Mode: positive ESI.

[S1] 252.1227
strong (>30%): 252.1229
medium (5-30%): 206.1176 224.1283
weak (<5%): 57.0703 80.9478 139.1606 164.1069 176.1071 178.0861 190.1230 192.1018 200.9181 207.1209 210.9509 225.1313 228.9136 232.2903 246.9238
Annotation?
Likely formula C13H17NO4 ([M+H]+, ion C13H18NO4+). Confidence 0.86. RT 73 s.
Annotated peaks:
- m/z 252.1229 C13H18NO4+ (precursor)
- m/z 224.1283 C12H18NO3+ loss of CO
- m/z 206.1176 C12H16NO2+ loss of CH2O2
- m/z 192.1018 C11H14NO2+ loss of C2H4O2
- m/z 190.1230 C12H16NO+ loss of CH2O3
- m/z 178.0861 C10H12NO2+ loss of C3H6O2
- m/z 176.1071 C11H14NO+ loss of C2H4O3
- m/z 164.1069 C10H14NO+ loss of C3H4O3
- m/z 57.0703 C4H9+

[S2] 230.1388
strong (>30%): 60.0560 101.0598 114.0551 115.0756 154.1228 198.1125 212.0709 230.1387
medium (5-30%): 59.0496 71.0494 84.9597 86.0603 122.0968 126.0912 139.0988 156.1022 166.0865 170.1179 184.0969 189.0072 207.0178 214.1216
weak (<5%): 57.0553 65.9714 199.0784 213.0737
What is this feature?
Ion formula C11H20NO4+; adduct and structure open. Confidence 0.99. RT 29 s.
Annotated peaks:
- m/z 230.1387 C11H20NO4+ (precursor)
- m/z 198.1125 C10H16NO3+ loss of CH4O
- m/z 184.0969 C9H14NO3+ loss of C2H6O
- m/z 170.1179 C9H16NO2+ loss of C2H4O2
- m/z 166.0865 C9H12NO2+ loss of C2H8O2
- m/z 156.1022 C8H14NO2+ loss of C3H6O2
- m/z 154.1228 C9H16NO+ loss of C2H4O3
- m/z 126.0912 C7H12NO+
- m/z 122.0968 C8H12N+
- m/z 115.0756 C6H11O2+
- m/z 114.0551 C5H8NO2+
- m/z 101.0598 C5H9O2+
- m/z 86.0603 C4H8NO+
- m/z 71.0494 C4H7O+
- m/z 59.0496 C3H7O+

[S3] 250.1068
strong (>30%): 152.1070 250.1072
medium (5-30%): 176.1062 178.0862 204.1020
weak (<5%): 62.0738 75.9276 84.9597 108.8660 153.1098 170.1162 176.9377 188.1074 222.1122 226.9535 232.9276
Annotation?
Ion formula C13H16NO4+; adduct and structure open. Confidence 0.99. RT 42 s.
Annotated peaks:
- m/z 250.1072 C13H16NO4+ (precursor)
- m/z 222.1122 C12H16NO3+ loss of CO
- m/z 204.1020 C12H14NO2+ loss of CH2O2
- m/z 188.1074 C12H14NO+ loss of CH2O3
- m/z 178.0862 C10H12NO2+ loss of C3H4O2
- m/z 176.1062 C11H14NO+ loss of C2H2O3
- m/z 152.1070 C9H14NO+ loss of C4H2O3

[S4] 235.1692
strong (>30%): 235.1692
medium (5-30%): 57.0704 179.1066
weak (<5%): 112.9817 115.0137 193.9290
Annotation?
Likely formula C15H22O2 ([M+H]+, ion C15H23O2+). Confidence 0.91. RT 60 s.
Candidates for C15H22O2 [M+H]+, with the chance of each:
- 37% 3,5-Ditert-butyl-4-hydroxybenzaldehyde, CC(C)(C)c1cc(C=O)cc(C(C)(C)C)c1O
- 4% 3,5-Di-tert-butylsalicylaldehyde, CC(C)(C)c1cc(C=O)c(O)c(C(C)(C)C)c1
- 4% butan-2-yl 4-tert-butylbenzoate, CCC(C)OC(=O)c1ccc(C(C)(C)C)cc1
- 55% none of these
Annotated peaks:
- m/z 235.1692 C15H23O2+ (precursor)
- m/z 179.1066 C11H15O2+ loss of C4H8
- m/z 57.0704 C4H9+

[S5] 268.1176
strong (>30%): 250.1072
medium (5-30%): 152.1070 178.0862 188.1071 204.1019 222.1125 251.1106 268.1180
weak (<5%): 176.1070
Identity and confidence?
Likely formula C13H17NO5 ([M+H]+, ion C13H18NO5+). Confidence 0.89. RT 44 s.
Annotated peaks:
- m/z 268.1180 C13H18NO5+ (precursor)
- m/z 250.1072 C13H16NO4+ loss of H2O
- m/z 222.1125 C12H16NO3+ loss of CH2O2
- m/z 204.1019 C12H14NO2+ loss of CH2O2 + H2O
- m/z 188.1071 C12H14NO+ loss of CH4O4
- m/z 178.0862 C10H12NO2+ loss of C3H6O3
- m/z 176.1070 C11H14NO+ loss of C2H4O4
- m/z 152.1070 C9H14NO+

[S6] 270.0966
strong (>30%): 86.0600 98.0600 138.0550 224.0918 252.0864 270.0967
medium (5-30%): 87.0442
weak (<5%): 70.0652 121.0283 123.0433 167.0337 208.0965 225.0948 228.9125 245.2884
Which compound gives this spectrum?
Likely formula C12H15NO6 ([M+H]+, ion C12H16NO6+). Confidence 0.98. RT 64 s.
Annotated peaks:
- m/z 270.0967 C12H16NO6+ (precursor)
- m/z 252.0864 C12H14NO5+ loss of H2O
- m/z 224.0918 C11H14NO4+ loss of CH2O2
- m/z 167.0337 C8H7O4+
- m/z 138.0550 C7H8NO2+
- m/z 121.0283 C7H5O2+
- m/z 98.0600 C5H8NO+
- m/z 87.0442 C4H7O2+
- m/z 86.0600 C4H8NO+

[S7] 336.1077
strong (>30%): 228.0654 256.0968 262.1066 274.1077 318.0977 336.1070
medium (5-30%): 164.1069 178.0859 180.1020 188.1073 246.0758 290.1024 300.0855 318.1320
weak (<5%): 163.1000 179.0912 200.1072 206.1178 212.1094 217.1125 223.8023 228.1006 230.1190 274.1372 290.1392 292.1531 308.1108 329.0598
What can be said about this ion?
Likely formula C16H17NO7 ([M+H]+, ion C16H18NO7+). Confidence 0.86. RT 43 s.
Annotated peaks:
- m/z 336.1070 C16H18NO7+ (precursor)
- m/z 318.0977 C16H16NO6+ loss of H2O
- m/z 300.0855 C16H14NO5+ loss of 2 H2O
- m/z 290.1024 C15H16NO5+ loss of CH2O2
- m/z 274.1077 C15H16NO4+ loss of CH2O3
- m/z 262.1066 C14H16NO4+ loss of C2H2O3
- m/z 256.0968 C15H14NO3+ loss of CH4O4
- m/z 246.0758 C13H12NO4+ loss of C3H6O3
- m/z 230.1190 C14H16NO2+
- m/z 228.1006 C14H14NO2+
- m/z 228.0654 C13H10NO3+
- m/z 206.1178 C12H16NO2+
- m/z 200.1072 C13H14NO+
- m/z 188.1073 C12H14NO+
- m/z 180.1020 C10H14NO2+
- m/z 178.0859 C10H12NO2+
- m/z 164.1069 C10H14NO+

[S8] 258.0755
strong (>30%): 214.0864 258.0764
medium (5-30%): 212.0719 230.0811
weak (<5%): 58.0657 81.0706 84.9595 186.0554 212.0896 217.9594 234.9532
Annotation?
Best ion formula, uncertain: C14H12NO4+. Confidence 0.80. RT 40 s.
Annotated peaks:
- m/z 258.0764 C14H12NO4+ (precursor)
- m/z 230.0811 C13H12NO3+ loss of CO
- m/z 214.0864 C13H12NO2+ loss of CO2
- m/z 212.0719 C13H10NO2+ loss of CH2O2
- m/z 186.0554 C11H8NO2+ loss of C3H4O2

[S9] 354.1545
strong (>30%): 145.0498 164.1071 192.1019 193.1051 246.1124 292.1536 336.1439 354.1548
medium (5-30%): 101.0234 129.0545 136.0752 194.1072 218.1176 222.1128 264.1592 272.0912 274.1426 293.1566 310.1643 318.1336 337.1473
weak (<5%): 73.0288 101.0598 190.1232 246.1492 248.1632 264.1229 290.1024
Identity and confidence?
Likely formula C17H23NO7 ([M+H]+, ion C17H24NO7+). Confidence 0.97. RT 38 s.
Annotated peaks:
- m/z 354.1548 C17H24NO7+ (precursor)
- m/z 336.1439 C17H22NO6+ loss of H2O
- m/z 318.1336 C17H20NO5+ loss of 2 H2O
- m/z 310.1643 C16H24NO5+ loss of CO2
- m/z 292.1536 C16H22NO4+ loss of CH2O3
- m/z 274.1426 C16H20NO3+ loss of CH4O4
- m/z 272.0912 C15H14NO4+ loss of C2H10O3
- m/z 264.1592 C15H22NO3+ loss of C2H2O4
- m/z 264.1229 C14H18NO4+ loss of C3H6O3
- m/z 246.1492 C15H20NO2+
- m/z 246.1124 C14H16NO3+
- m/z 222.1128 C12H16NO3+
- m/z 218.1176 C13H16NO2+
- m/z 192.1019 C11H14NO2+
- m/z 164.1071 C10H14NO+
- m/z 145.0498 C6H9O4+
- m/z 136.0752 C8H10NO+
- m/z 129.0545 C6H9O3+
- m/z 101.0598 C5H9O2+
- m/z 101.0234 C4H5O3+
- m/z 73.0288 C3H5O2+

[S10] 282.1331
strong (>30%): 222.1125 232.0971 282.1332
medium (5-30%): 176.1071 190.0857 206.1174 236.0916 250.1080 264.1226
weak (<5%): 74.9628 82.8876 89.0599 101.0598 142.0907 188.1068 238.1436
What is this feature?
Likely formula C14H19NO5 ([M+H]+, ion C14H20NO5+). Confidence 0.97. RT 28 s.
Candidates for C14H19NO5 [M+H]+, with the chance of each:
- 34% Sanfetrinem, COC1CCCC2C1=C(C(=O)O)N1C(=O)C(C(C)O)C21
- 8% COC1CCN2OC34C=CC(O)CC3(OC(=O)C4)C2C1
- 4% CC=C(C(=O)O)C1NC(C(=O)O)=C2C(OC)CCCC21
- 54% none of these
Annotated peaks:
- m/z 282.1332 C14H20NO5+ (precursor)
- m/z 264.1226 C14H18NO4+ loss of H2O
- m/z 250.1080 C13H16NO4+ loss of CH4O
- m/z 238.1436 C13H20NO3+ loss of CO2
- m/z 236.0916 C12H14NO4+ loss of C2H6O
- m/z 232.0971 C13H14NO3+ loss of CH6O2
- m/z 222.1125 C12H16NO3+ loss of C2H4O2
- m/z 206.1174 C12H16NO2+ loss of C2H4O3
- m/z 190.0857 C11H12NO2+ loss of C3H8O3
- m/z 188.1068 C12H14NO+ loss of C2H6O4
- m/z 176.1071 C11H14NO+
- m/z 101.0598 C5H9O2+
- m/z 89.0599 C4H9O2+

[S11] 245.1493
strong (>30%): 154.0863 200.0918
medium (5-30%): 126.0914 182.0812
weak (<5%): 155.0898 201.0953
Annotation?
Ion formula C11H21N2O4+; adduct and structure open. Confidence 0.99. RT 36 s.
Annotated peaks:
- m/z 200.0918 C9H14NO4+ loss of C2H7N
- m/z 182.0812 C9H12NO3+ loss of C2H9NO
- m/z 154.0863 C8H12NO2+ loss of C3H9NO2
- m/z 126.0914 C7H12NO+

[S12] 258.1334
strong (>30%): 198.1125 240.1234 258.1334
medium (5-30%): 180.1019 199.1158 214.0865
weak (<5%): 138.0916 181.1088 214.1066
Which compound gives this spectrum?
Likely formula C12H19NO5 ([M+H]+, ion C12H20NO5+). Confidence 0.73. RT 29 s.
Annotated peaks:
- m/z 258.1334 C12H20NO5+ (precursor)
- m/z 240.1234 C12H18NO4+ loss of H2O
- m/z 198.1125 C10H16NO3+ loss of C2H4O2
- m/z 180.1019 C10H14NO2+ loss of C2H6O3

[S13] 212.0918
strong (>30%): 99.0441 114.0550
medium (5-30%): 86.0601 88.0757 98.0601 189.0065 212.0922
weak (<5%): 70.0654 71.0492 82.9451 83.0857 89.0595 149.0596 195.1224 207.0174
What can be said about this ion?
Ion formula C10H14NO4+; adduct and structure open. Confidence 0.98. RT 30 s.
Annotated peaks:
- m/z 212.0922 C10H14NO4+ (precursor)
- m/z 149.0596 C9H9O2+ loss of CH5NO2
- m/z 114.0550 C5H8NO2+ loss of C5H6O2
- m/z 99.0441 C5H7O2+
- m/z 98.0601 C5H8NO+
- m/z 88.0757 C4H10NO+
- m/z 86.0601 C4H8NO+
- m/z 83.0857 C6H11+
- m/z 70.0654 C4H8N+

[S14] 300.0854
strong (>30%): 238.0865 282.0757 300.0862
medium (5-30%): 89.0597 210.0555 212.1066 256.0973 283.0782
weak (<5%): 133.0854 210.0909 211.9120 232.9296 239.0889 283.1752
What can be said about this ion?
Likely formula C16H13NO5 ([M+H]+, ion C16H14NO5+). Confidence 0.91. RT 54 s.
Annotated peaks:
- m/z 300.0862 C16H14NO5+ (precursor)
- m/z 282.0757 C16H12NO4+ loss of H2O
- m/z 256.0973 C15H14NO3+ loss of CO2
- m/z 238.0865 C15H12NO2+ loss of CH2O3
- m/z 212.1066 C14H14NO+ loss of C2O4
- m/z 210.0909 C14H12NO+ loss of C2H2O4
- m/z 210.0555 C13H8NO2+ loss of C3H6O3

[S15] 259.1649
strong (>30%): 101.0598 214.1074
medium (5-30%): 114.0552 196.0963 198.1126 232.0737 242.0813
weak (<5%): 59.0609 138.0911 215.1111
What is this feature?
Ion formula C12H23N2O4+; adduct and structure open. Confidence 0.99. RT 32 s.
Annotated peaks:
- m/z 214.1074 C10H16NO4+ loss of C2H7N
- m/z 198.1126 C10H16NO3+ loss of C2H7NO
- m/z 196.0963 C10H14NO3+ loss of C2H9NO
- m/z 114.0552 C5H8NO2+
- m/z 101.0598 C5H9O2+

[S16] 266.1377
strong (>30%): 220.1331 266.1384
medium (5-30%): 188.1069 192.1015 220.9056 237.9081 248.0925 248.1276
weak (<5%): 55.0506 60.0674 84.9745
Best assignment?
Ion formula C14H20NO4+; adduct and structure open. Confidence 1.00. RT 73 s.
Annotated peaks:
- m/z 266.1384 C14H20NO4+ (precursor)
- m/z 248.1276 C14H18NO3+ loss of H2O
- m/z 220.1331 C13H18NO2+ loss of CH2O2
- m/z 192.1015 C11H14NO2+ loss of C3H6O2
- m/z 188.1069 C12H14NO+ loss of C2H6O3

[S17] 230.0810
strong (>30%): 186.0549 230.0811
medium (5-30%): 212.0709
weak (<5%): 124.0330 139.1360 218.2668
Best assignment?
Likely formula C13H11NO3 ([M+H]+, ion C13H12NO3+). Confidence 0.84. RT 65 s.
Candidates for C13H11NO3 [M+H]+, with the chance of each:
- 10% 3-(3-amino-1,4-dioxonaphthalen-2-yl)propanal, NC1=C(CCC=O)C(=O)c2ccccc2C1=O
- 4% 1'-methylspiro[3H-pyran-2,3'-indole]-2',4-dione, CN1C(=O)C2(CC(=O)C=CO2)c2ccccc21
- 4% 1'-prop-2-ynylspiro[1,3-dioxolane-2,3'-indole]-2'-one, C#CCN1C(=O)C2(OCCO2)c2ccccc21
- 82% none of these
Annotated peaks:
- m/z 230.0811 C13H12NO3+ (precursor)
- m/z 212.0709 C13H10NO2+ loss of H2O
- m/z 186.0549 C11H8NO2+ loss of C2H4O

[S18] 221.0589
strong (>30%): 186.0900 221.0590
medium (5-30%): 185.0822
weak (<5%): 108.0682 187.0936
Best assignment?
Likely formula C10H9ClN4 ([M+H]+, ion C10H10ClN4+). Confidence 0.98. RT 53 s.
Candidates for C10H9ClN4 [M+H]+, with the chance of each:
- 18% 4-N-(6-chloropyridazin-3-yl)benzene-1,4-diamine, Nc1ccc(Nc2ccc(Cl)nn2)cc1
- 4% 4-N-(5-chloropyrimidin-2-yl)benzene-1,4-diamine, Nc1ccc(Nc2ncc(Cl)cn2)cc1
- 3% Nc1ccc(Nc2nccc(Cl)n2)cc1 (in silico)
- 75% none of these
Annotated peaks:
- m/z 221.0590 C10H10ClN4+ (precursor)
- m/z 186.0900 C10H10N4+•
- m/z 185.0822 C10H9N4+ loss of HCl

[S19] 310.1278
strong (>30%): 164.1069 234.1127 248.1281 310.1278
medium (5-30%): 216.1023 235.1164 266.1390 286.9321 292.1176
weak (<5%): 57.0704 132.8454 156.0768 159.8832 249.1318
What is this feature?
Formula C15H19NO6 ([M+H]+), rings plus double bonds: 7. No structure assigned. RT 27 s.
Annotated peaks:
- m/z 310.1278 C15H20NO6+ (precursor)
- m/z 292.1176 C15H18NO5+ loss of H2O
- m/z 266.1390 C14H20NO4+ loss of CO2
- m/z 248.1281 C14H18NO3+ loss of CH2O3
- m/z 234.1127 C13H16NO3+ loss of C2H4O3
- m/z 216.1023 C13H14NO2+ loss of C2H6O4
- m/z 164.1069 C10H14NO+

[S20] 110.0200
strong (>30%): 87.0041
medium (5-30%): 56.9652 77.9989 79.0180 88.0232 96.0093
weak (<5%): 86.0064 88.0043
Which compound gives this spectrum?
No confident match or formula. RT 58 s.

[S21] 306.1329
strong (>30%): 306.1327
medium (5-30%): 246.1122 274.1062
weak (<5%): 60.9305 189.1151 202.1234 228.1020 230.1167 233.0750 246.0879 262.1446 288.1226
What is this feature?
Likely formula C16H19NO5 ([M+H]+, ion C16H20NO5+). Confidence 0.72. RT 32 s.
Annotated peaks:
- m/z 306.1327 C16H20NO5+ (precursor)
- m/z 288.1226 C16H18NO4+ loss of H2O
- m/z 274.1062 C15H16NO4+ loss of CH4O
- m/z 262.1446 C15H20NO3+ loss of CO2
- m/z 246.1122 C14H16NO3+ loss of C2H4O2
- m/z 246.0879 C14H14O4+•
- m/z 230.1167 C14H16NO2+ loss of C2H4O3
- m/z 228.1020 C14H14NO2+ loss of C2H6O3
- m/z 202.1234 C13H16NO+
- m/z 189.1151 C12H15NO+•

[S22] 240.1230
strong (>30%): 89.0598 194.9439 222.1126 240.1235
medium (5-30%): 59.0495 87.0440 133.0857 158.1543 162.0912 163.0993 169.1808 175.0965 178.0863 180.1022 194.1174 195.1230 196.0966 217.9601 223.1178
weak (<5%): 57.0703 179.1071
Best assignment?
Likely formula C12H17NO4 ([M+H]+, ion C12H18NO4+). Confidence 0.91. RT 74 s.
Annotated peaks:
- m/z 240.1235 C12H18NO4+ (precursor)
- m/z 222.1126 C12H16NO3+ loss of H2O
- m/z 196.0966 C10H14NO3+ loss of C2H4O
- m/z 194.1174 C11H16NO2+ loss of CH2O2
- m/z 180.1022 C10H14NO2+ loss of C2H4O2
- m/z 179.1071 C11H15O2+ loss of CH3NO2
- m/z 178.0863 C10H12NO2+ loss of C2H6O2
- m/z 175.0965 C8H15O4+ loss of C4H3N
- m/z 162.0912 C10H12NO+ loss of C2H6O3
- m/z 133.0857 C6H13O3+
- m/z 89.0598 C4H9O2+
- m/z 87.0440 C4H7O2+
- m/z 59.0495 C3H7O+
- m/z 57.0703 C4H9+

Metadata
MS platform: Q Exactive
Run details: material: standard mix; method: C18 RP UHPLC positive, Q Exactive; run type: standard
Dataset: Neurogerm Core buffer-stored samples.
